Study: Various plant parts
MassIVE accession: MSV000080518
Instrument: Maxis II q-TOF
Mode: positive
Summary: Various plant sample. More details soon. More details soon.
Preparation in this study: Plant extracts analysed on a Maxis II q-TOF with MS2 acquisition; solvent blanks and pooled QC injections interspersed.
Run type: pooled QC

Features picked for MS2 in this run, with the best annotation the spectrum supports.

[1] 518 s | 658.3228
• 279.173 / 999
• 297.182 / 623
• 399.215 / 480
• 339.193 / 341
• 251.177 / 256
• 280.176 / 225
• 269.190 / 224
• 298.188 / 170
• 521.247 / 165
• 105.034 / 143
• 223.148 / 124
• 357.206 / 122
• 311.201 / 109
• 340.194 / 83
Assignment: C35H48NO11+; most likely C35H44O11 as [M+NH4]+. No structure assigned.
Fragment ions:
  521.247 C31H37O7+ (loss of C4H11NO4)
  399.215 C24H31O5+
  357.206 C22H29O4+
  339.193 C22H27O3+
  311.201 C21H27O2+
  297.182 C20H25O2+
  279.173 C20H23O+
  269.190 C19H25O+
  251.177 C19H23+
  223.148 C17H19+
  105.034 C7H5O+

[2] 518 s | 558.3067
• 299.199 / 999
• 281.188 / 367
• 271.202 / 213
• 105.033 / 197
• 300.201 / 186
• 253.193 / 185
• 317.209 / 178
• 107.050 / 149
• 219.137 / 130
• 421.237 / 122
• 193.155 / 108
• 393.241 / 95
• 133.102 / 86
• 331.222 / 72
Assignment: C31H44NO8+; most likely C31H40O8 as [M+NH4]+. No structure assigned.
Fragment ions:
  421.237 C27H33O4+ (loss of C4H11NO4)
  393.241 C26H33O3+ (loss of C5H11NO5)
  317.209 C20H29O3+
  299.199 C20H27O2+
  281.188 C20H25O+
  271.202 C19H27O+
  253.193 C19H25+
  219.137 C14H19O2+
  133.102 C10H13+
  107.050 C7H7O+
  105.033 C7H5O+

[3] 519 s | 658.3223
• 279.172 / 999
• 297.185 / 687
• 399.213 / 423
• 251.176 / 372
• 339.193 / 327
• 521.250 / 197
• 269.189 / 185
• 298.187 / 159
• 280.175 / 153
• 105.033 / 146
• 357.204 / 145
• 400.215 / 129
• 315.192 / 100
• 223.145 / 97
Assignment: C35H48NO11+; most likely C35H44O11 as [M+NH4]+. No structure assigned.
Fragment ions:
  521.250 C31H37O7+ (loss of C4H11NO4)
  399.213 C24H31O5+
  357.204 C22H29O4+
  339.193 C22H27O3+
  315.192 C20H27O3+
  297.185 C20H25O2+
  279.172 C20H23O+
  269.189 C19H25O+
  251.176 C19H23+
  223.145 C17H19+
  105.033 C7H5O+

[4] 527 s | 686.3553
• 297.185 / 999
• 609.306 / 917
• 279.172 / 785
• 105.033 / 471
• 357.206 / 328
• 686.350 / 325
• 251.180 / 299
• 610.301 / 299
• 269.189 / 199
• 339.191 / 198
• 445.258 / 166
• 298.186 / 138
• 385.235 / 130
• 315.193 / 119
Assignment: Composition C37H52NO11+; not identified further.
Fragment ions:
  686.350 precursor
  610.301 C34H44NO9+ (loss of C3H8O2)
  609.306 C35H45O9+ (loss of C2H7NO2)
  445.258 C26H37O6+
  385.235 C24H33O4+
  357.206 C22H29O4+
  339.191 C22H27O3+
  315.193 C20H27O3+
  297.185 C20H25O2+
  279.172 C20H23O+
  269.189 C19H25O+
  251.180 C19H23+
  105.033 C7H5O+

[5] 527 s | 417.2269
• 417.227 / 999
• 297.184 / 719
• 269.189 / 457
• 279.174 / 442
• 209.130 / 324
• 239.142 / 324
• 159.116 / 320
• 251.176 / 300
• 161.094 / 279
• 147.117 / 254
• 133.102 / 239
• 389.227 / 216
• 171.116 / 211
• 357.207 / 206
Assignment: Composition C24H33O6+; not identified further.
Fragment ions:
  417.227 precursor
  389.227 C23H33O5+ (loss of CO)
  357.207 C22H29O4+ (loss of C2H4O2)
  297.184 C20H25O2+ (loss of C4H8O4)
  279.174 C20H23O+ (loss of C4H10O5)
  269.189 C19H25O+ (loss of C5H8O5)
  239.142 C17H19O+ (loss of C7H14O5)
  209.130 C16H17+
  171.116 C13H15+
  161.094 C11H13O+
  159.116 C12H15+
  147.117 C11H15+
  133.102 C10H13+

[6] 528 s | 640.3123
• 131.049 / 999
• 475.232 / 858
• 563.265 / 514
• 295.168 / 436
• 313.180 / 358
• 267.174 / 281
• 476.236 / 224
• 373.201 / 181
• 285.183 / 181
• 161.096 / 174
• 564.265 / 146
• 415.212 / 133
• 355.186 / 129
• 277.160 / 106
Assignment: C35H46NO10+; most likely C35H42O10 as [M+NH4]+. No structure assigned.
Fragment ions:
  563.265 C33H39O8+ (loss of C2H7NO2)
  475.232 C26H35O8+ (loss of C9H11NO2)
  415.212 C24H31O6+
  373.201 C22H29O5+
  355.186 C22H27O4+
  313.180 C20H25O3+
  295.168 C20H23O2+
  285.183 C19H25O2+
  277.160 C20H21O+
  267.174 C19H23O+
  161.096 C11H13O+
  131.049 C9H7O+

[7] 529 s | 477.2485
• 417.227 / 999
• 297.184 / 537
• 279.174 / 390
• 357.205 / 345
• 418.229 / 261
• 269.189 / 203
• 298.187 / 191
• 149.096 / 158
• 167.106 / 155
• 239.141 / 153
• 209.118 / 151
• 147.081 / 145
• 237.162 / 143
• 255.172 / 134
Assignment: C26H37O8+; most likely C26H36O8 as [M+H]+. No structure assigned. Class: Prenol lipids.
Fragment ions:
  417.227 C24H33O6+ (loss of C2H4O2)
  357.205 C22H29O4+ (loss of C4H8O4)
  297.184 C20H25O2+ (loss of C6H12O6)
  279.174 C20H23O+ (loss of C6H14O7)
  269.189 C19H25O+
  255.172 C18H23O+
  239.141 C17H19O+
  237.162 C18H21+
  209.118 C12H17O3+
  167.106 C10H15O2+
  149.096 C10H13O+
  147.081 C10H11O+

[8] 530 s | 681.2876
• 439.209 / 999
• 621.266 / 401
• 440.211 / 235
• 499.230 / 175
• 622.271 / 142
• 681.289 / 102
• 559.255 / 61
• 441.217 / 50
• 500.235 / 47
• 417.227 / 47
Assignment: C35H46NaO12+; most likely C35H46O12 as [M+Na]+. No structure assigned.
Structure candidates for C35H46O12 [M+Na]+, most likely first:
  CC(=O)OC1CC(C)(O)CC2C1(OC(C)=O)CC1(C)C(OC(C)=O)C3C(OC(=O)c4ccccc4)C(C)CC3(O)C(OC(C)=O)C21C, p=0.07
  CC(=O)OC1C2C(OC(=O)c3ccccc3)C(C)CC2(O)C(OC(C)=O)C2(C)C3CC(C)(OC(C)=O)CC(O)C3(OC(C)=O)CC12C, p=0.04
  other, p=0.89
Fragment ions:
  681.289 precursor
  621.266 C33H42NaO10+ (loss of C2H4O2)

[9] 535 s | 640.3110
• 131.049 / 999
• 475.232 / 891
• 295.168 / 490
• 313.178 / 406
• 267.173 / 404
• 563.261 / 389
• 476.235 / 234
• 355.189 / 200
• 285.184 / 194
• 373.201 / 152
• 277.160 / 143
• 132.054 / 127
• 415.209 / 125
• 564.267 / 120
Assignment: C35H46NO10+; most likely C35H42O10 as [M+NH4]+. No structure assigned.
Fragment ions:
  563.261 C33H39O8+ (loss of C2H7NO2)
  475.232 C26H35O8+ (loss of C9H11NO2)
  415.209 C24H31O6+
  373.201 C22H29O5+
  355.189 C22H27O4+
  313.178 C20H25O3+
  295.168 C20H23O2+
  285.184 C19H25O2+
  277.160 C20H21O+
  267.173 C19H23O+
  131.049 C9H7O+

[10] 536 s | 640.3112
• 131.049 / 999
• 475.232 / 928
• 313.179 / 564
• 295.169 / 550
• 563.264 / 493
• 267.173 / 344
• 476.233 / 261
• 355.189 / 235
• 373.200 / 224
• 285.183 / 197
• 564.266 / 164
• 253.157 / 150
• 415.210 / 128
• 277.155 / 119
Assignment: C35H46NO10+; most likely C35H42O10 as [M+NH4]+. No structure assigned.
Fragment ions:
  563.264 C33H39O8+ (loss of C2H7NO2)
  475.232 C26H35O8+ (loss of C9H11NO2)
  415.210 C24H31O6+
  373.200 C22H29O5+
  355.189 C22H27O4+
  313.179 C20H25O3+
  295.169 C20H23O2+
  285.183 C19H25O2+
  277.155 C20H21O+
  267.173 C19H23O+
  253.157 C18H21O+
  131.049 C9H7O+

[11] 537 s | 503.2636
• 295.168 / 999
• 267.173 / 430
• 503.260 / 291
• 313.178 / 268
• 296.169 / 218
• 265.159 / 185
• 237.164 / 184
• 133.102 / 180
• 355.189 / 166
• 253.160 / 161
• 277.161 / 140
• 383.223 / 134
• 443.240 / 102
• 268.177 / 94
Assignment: Composition C28H39O8+; not identified further. Class: Prenol lipids.
Fragment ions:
  503.260 precursor
  443.240 C26H35O6+ (loss of C2H4O2)
  383.223 C24H31O4+ (loss of C4H8O4)
  355.189 C22H27O4+ (loss of C6H12O4)
  313.178 C20H25O3+ (loss of C8H14O5)
  295.168 C20H23O2+
  267.173 C19H23O+
  265.159 C19H21O+
  253.160 C18H21O+
  237.164 C18H21+
  133.102 C10H13+

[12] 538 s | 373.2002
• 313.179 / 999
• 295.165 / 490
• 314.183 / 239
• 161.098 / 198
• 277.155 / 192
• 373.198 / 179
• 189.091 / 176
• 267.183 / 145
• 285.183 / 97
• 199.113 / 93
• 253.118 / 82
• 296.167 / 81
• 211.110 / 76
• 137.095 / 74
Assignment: Composition C22H29O5+; not identified further.
Fragment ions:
  373.198 precursor
  313.179 C20H25O3+ (loss of C2H4O2)
  295.165 C20H23O2+ (loss of C2H6O3)
  285.183 C19H25O2+ (loss of C3H4O3)
  211.110 C15H15O+ (loss of C7H14O4)
  199.113 C14H15O+ (loss of C8H14O4)
  189.091 C12H13O2+ (loss of C10H16O3)
  137.095 C9H13O+

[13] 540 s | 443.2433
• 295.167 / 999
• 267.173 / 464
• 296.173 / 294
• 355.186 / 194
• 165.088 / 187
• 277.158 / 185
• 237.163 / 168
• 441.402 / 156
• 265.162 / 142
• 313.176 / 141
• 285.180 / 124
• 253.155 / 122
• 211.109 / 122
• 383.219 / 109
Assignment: Composition C26H35O6+; not identified further.
Fragment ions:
  383.219 C24H31O4+ (loss of C2H4O2)
  355.186 C22H27O4+ (loss of C4H8O2)
  313.176 C20H25O3+ (loss of C6H10O3)
  295.167 C20H23O2+ (loss of C6H12O4)
  277.158 C20H21O+ (loss of C6H14O5)
  267.173 C19H23O+ (loss of C7H12O5)
  265.162 C12H25O6+ (loss of C14H10)
  237.163 C18H21+

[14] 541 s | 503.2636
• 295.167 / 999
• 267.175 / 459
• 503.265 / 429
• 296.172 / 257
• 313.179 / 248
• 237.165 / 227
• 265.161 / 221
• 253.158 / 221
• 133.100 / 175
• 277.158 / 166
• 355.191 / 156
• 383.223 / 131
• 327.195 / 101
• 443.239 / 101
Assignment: Composition C28H39O8+; not identified further. Class: Prenol lipids.
Fragment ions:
  503.265 precursor
  443.239 C26H35O6+ (loss of C2H4O2)
  383.223 C24H31O4+ (loss of C4H8O4)
  355.191 C22H27O4+ (loss of C6H12O4)
  327.195 C21H27O3+ (loss of C7H12O5)
  313.179 C20H25O3+ (loss of C8H14O5)
  295.167 C20H23O2+
  277.158 C20H21O+
  267.175 C19H23O+
  265.161 C19H21O+
  253.158 C18H21O+
  237.165 C18H21+
  133.100 C10H13+

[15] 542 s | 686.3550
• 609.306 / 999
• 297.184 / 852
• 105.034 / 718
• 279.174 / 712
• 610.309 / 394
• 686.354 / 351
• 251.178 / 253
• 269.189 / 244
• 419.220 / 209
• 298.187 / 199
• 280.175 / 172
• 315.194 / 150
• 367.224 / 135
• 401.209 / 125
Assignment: C37H52NO11+; most likely C37H48O11 as [M+NH4]+. No structure assigned.
Fragment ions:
  686.354 precursor
  609.306 C35H45O9+ (loss of C2H7NO2)
  419.220 C27H31O4+
  401.209 C27H29O3+
  367.224 C24H31O3+
  315.194 C20H27O3+
  297.184 C20H25O2+
  279.174 C20H23O+
  269.189 C19H25O+
  251.178 C19H23+
  105.034 C7H5O+

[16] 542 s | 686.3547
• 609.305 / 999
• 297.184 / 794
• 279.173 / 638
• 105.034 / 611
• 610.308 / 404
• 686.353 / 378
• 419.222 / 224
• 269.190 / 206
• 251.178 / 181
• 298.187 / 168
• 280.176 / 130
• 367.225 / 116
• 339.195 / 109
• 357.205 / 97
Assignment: C37H52NO11+; most likely C37H48O11 as [M+NH4]+. No structure assigned.
Fragment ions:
  686.353 precursor
  609.305 C35H45O9+ (loss of C2H7NO2)
  419.222 C27H31O4+
  367.225 C24H31O3+
  357.205 C22H29O4+
  339.195 C22H27O3+
  297.184 C20H25O2+
  279.173 C20H23O+
  269.190 C19H25O+
  251.178 C19H23+
  105.034 C7H5O+

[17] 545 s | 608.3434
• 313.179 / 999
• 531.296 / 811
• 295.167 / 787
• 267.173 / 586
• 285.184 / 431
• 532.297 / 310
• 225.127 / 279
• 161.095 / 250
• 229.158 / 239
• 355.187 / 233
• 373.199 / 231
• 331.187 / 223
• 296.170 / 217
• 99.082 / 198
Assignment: C32H50NO10+; most likely C32H46O10 as [M+NH4]+. No structure assigned. Class: Prenol lipids.
Fragment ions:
  531.296 C30H43O8+ (loss of C2H7NO2)
  373.199 C22H29O5+
  355.187 C22H27O4+
  331.187 C20H27O4+
  313.179 C20H25O3+
  295.167 C20H23O2+
  285.184 C19H25O2+
  267.173 C19H23O+
  229.158 C16H21O+
  225.127 C16H17O+
  161.095 C11H13O+
  99.082 C6H11O+

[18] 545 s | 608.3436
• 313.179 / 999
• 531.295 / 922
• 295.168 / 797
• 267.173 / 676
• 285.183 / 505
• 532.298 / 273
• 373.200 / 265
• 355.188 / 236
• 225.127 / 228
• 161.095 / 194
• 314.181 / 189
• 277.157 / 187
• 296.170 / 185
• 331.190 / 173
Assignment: C32H50NO10+; most likely C32H46O10 as [M+NH4]+. No structure assigned. Class: Prenol lipids.
Fragment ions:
  531.295 C30H43O8+ (loss of C2H7NO2)
  373.200 C22H29O5+
  355.188 C22H27O4+
  331.190 C20H27O4+
  313.179 C20H25O3+
  295.168 C20H23O2+
  285.183 C19H25O2+
  277.157 C20H21O+
  267.173 C19H23O+
  225.127 C16H17O+
  161.095 C11H13O+

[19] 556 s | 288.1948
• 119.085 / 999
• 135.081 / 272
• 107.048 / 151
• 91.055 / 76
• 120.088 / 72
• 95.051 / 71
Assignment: C18H26NO2+; most likely C18H22O2 as [M+NH4]+. No structure assigned. Class: Benzene and substituted derivatives.
Structure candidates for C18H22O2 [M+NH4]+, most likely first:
  Dicumyl peroxide, CC(C)(OOC(C)(C)c1ccccc1)c1ccccc1, p=0.10
  other, p=0.90
Fragment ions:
  135.081 C9H11O+ (loss of C9H15NO)
  119.085 C9H11+ (loss of C9H15NO2)
  107.048 C7H7O+ (loss of C11H19NO)
  95.051 C6H7O+ (loss of C12H19NO)
  91.055 C7H7+ (loss of C11H19NO2)

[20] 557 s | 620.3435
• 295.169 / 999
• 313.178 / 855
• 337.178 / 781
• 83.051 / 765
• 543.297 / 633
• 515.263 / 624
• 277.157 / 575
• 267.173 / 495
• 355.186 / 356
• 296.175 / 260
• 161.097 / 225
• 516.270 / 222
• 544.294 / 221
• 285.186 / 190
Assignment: Composition C33H50NO10+; not identified further. Class: Prenol lipids.
Fragment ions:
  544.294 C30H42NO8+ (loss of C3H8O2)
  543.297 C31H43O8+ (loss of C2H7NO2)
  516.270 C32H38NO5+ (loss of CH12O5)
  515.263 C29H39O8+ (loss of C4H11NO2)
  355.186 C22H27O4+
  337.178 C22H25O3+
  313.178 C20H25O3+
  295.169 C20H23O2+
  285.186 C19H25O2+
  277.157 C20H21O+
  267.173 C19H23O+
  161.097 C11H13O+
  83.051 C5H7O+

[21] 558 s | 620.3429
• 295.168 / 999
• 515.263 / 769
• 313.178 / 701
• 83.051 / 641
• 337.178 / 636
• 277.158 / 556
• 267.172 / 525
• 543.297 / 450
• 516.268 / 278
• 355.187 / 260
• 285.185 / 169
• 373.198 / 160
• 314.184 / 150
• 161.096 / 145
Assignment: Composition C33H50NO10+; not identified further. Class: Prenol lipids.
Fragment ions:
  543.297 C31H43O8+ (loss of C2H7NO2)
  515.263 C29H39O8+ (loss of C4H11NO2)
  373.198 C22H29O5+
  355.187 C22H27O4+
  337.178 C22H25O3+
  313.178 C20H25O3+
  295.168 C20H23O2+
  285.185 C19H25O2+
  277.158 C20H21O+
  267.172 C19H23O+
  161.096 C11H13O+
  83.051 C5H7O+

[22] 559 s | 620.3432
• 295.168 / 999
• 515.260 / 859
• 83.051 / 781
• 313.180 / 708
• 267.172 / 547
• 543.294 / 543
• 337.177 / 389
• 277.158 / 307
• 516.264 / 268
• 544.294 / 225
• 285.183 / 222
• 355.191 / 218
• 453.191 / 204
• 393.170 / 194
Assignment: Composition C33H50NO10+; not identified further. Class: Prenol lipids.
Fragment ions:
  543.294 C31H43O8+ (loss of C2H7NO2)
  515.260 C29H39O8+ (loss of C4H11NO2)
  393.170 C17H29O10+
  355.191 C22H27O4+
  337.177 C22H25O3+
  313.180 C20H25O3+
  295.168 C20H23O2+
  285.183 C19H25O2+
  277.158 C20H21O+
  267.172 C19H23O+
  83.051 C5H7O+

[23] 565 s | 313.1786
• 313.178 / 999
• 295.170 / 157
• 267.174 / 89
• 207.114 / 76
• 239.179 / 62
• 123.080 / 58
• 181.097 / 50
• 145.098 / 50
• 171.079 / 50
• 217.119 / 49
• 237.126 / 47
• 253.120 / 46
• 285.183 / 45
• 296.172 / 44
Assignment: Composition C20H25O3+; not identified further. May be an in-source fragment.
Fragment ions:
  313.178 precursor
  295.170 C20H23O2+ (loss of H2O)
  285.183 C19H25O2+ (loss of CO)
  267.174 C19H23O+ (loss of CH2O2)
  253.120 C17H17O2+ (loss of C3H8O)
  239.179 C18H23+ (loss of C2H2O3)
  237.126 C17H17O+ (loss of C3H8O2)
  217.119 C14H17O2+ (loss of C6H8O)
  207.114 C16H15+ (loss of C4H10O3)
  171.079 C12H11O+ (loss of C8H14O2)
  123.080 C8H11O+ (loss of C12H14O2)

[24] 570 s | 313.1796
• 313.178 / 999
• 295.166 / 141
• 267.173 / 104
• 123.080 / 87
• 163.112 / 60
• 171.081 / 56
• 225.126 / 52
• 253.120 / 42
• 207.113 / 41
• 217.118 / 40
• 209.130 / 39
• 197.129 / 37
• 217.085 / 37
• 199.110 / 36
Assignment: Composition C20H25O3+; not identified further. May be an in-source fragment.
Fragment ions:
  313.178 precursor
  295.166 C20H23O2+ (loss of H2O)
  267.173 C19H23O+ (loss of CH2O2)
  253.120 C17H17O2+ (loss of C3H8O)
  225.126 C16H17O+ (loss of C4H8O2)
  217.085 C13H13O3+ (loss of C7H12)
  209.130 C16H17+ (loss of C4H8O3)
  199.110 C14H15O+ (loss of C6H10O2)
  171.081 C12H11O+ (loss of C8H14O2)
  163.112 C11H15O+ (loss of C9H10O2)
  123.080 C8H11O+ (loss of C12H14O2)

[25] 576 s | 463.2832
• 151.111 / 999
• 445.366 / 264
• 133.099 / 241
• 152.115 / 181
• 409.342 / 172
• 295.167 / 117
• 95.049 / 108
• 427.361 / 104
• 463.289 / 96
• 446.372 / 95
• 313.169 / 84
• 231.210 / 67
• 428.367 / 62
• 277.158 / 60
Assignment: Unknown.

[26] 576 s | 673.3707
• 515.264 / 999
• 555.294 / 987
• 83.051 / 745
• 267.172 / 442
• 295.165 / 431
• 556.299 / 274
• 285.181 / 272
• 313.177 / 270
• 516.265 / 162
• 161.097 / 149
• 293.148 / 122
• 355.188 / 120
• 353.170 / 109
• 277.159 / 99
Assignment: Composition C36H53N2O10+; not identified further. Another ion of the same compound would help confirm this.
Fragment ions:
  293.148 C15H21N2O4+
  277.159 C20H21O+
  161.097 C11H13O+
  83.051 C5H7O+

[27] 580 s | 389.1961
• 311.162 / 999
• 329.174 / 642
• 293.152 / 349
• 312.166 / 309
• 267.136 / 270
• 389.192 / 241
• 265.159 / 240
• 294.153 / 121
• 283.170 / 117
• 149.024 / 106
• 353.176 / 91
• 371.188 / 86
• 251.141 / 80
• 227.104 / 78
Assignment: C22H29O6+; most likely C22H28O6 as [M+H]+. No structure assigned. Class: Prenol lipids.
Fragment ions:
  389.192 precursor
  371.188 C22H27O5+ (loss of H2O)
  353.176 C22H25O4+ (loss of 2 H2O)
  329.174 C20H25O4+ (loss of C2H4O2)
  311.162 C20H23O3+ (loss of C2H6O3)
  293.152 C20H21O2+ (loss of C2H8O4)
  283.170 C19H23O2+ (loss of C3H6O4)
  267.136 C18H19O2+ (loss of C4H10O4)
  265.159 C19H21O+ (loss of C3H8O5)
  251.141 C18H19O+ (loss of C4H10O5)
  227.104 C15H15O2+ (loss of C7H14O4)
  149.024 C8H5O3+

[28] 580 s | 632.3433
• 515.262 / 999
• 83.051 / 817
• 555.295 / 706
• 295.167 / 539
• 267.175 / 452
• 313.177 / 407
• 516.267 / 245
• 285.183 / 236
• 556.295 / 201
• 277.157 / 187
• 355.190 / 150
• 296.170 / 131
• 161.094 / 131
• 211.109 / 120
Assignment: Composition C34H50NO10+; not identified further. Class: Prenol lipids.
Fragment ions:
  556.295 C31H42NO8+ (loss of C3H8O2)
  555.295 C32H43O8+ (loss of C2H7NO2)
  515.262 C29H39O8+ (loss of C5H11NO2)
  355.190 C22H27O4+
  313.177 C20H25O3+
  295.167 C20H23O2+
  285.183 C19H25O2+
  277.157 C20H21O+
  267.175 C19H23O+
  211.109 C15H15O+
  161.094 C11H13O+
  83.051 C5H7O+

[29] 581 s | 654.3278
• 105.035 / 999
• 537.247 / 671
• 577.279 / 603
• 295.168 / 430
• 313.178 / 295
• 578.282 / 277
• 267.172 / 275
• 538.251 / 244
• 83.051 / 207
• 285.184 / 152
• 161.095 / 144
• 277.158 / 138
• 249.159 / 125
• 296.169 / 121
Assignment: C36H48NO10+; most likely C36H44O10 as [M+NH4]+. No structure assigned. Class: Prenol lipids.
Fragment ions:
  577.279 C34H41O8+ (loss of C2H7NO2)
  537.247 C31H37O8+ (loss of C5H11NO2)
  313.178 C20H25O3+
  295.168 C20H23O2+
  285.184 C19H25O2+
  277.158 C20H21O+
  267.172 C19H23O+
  161.095 C11H13O+
  105.035 C7H5O+

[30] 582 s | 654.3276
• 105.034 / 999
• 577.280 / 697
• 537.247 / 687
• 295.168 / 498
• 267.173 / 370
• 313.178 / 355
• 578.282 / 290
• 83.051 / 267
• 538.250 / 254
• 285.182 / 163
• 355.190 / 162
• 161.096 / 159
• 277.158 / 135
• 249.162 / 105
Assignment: C36H48NO10+; most likely C36H44O10 as [M+NH4]+. No structure assigned. Class: Prenol lipids.
Fragment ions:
  577.280 C34H41O8+ (loss of C2H7NO2)
  537.247 C31H37O8+ (loss of C5H11NO2)
  355.190 C22H27O4+
  313.178 C20H25O3+
  295.168 C20H23O2+
  285.182 C19H25O2+
  277.158 C20H21O+
  267.173 C19H23O+
  249.162 C19H21+
  161.096 C11H13O+
  105.034 C7H5O+
